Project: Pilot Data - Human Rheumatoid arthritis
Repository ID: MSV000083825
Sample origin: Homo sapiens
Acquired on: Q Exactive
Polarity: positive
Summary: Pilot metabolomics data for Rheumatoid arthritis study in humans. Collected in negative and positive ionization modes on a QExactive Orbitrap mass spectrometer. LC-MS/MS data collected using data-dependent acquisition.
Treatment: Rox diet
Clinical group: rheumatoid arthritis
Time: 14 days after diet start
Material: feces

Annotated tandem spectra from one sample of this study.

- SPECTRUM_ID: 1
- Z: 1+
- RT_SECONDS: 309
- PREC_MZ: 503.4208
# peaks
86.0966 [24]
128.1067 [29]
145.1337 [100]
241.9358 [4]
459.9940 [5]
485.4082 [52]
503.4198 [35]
Ion C31H55N2O3+, likely [M+H]+ of C31H54N2O3; structure open. Class: Steroids and steroid derivatives. Confidence 0.96.
Chance of each structure for C31H54N2O3 [M+H]+: 0.20 CC(=O)NCCCCCNC(=O)CCC(C)C1CCC2C3CCC4CC(O)CCC4(C)C3CCC12C (in silico) | 0.80 other
Fragment ions: 86.0966 = C5H12N+ | 128.1067 = C7H14NO+ | 145.1337 = C7H17N2O+ | 503.4198 = precursor

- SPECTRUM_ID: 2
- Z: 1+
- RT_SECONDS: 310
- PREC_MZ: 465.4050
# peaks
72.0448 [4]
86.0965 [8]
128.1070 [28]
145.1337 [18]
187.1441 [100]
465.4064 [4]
Ion C28H53N2O3+; neutral C28H52N2O3, RDBE 4; structure open.
Fragment ions: 72.0448 = C3H6NO+ | 86.0965 = C5H12N+ | 128.1070 = C7H14NO+ | 145.1337 = C7H17N2O+ | 187.1441 = C9H19N2O2+ | 465.4064 = precursor

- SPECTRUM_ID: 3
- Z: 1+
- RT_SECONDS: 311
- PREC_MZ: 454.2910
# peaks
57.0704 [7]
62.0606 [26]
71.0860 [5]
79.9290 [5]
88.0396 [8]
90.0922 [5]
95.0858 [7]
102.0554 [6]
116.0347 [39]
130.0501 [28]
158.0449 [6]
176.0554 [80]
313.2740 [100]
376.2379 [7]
Fragments are those of a lysophosphatidylethanolamine. Mass fits LPE 16:0, C21H44NO7P, as [M+H]+.
Fragment ions: 57.0704 = C4H9+ | 62.0606 = C2H8NO+ | 71.0860 = C5H11+ | 88.0396 = C3H6NO2+ | 90.0922 = C4H12NO+ | 95.0858 = C7H11+ | 102.0554 = C4H8NO2+ | 116.0347 = C4H6NO3+ | 130.0501 = C5H8NO3+ | 158.0449 = C6H8NO4+ | 313.2740 = C19H37O3+
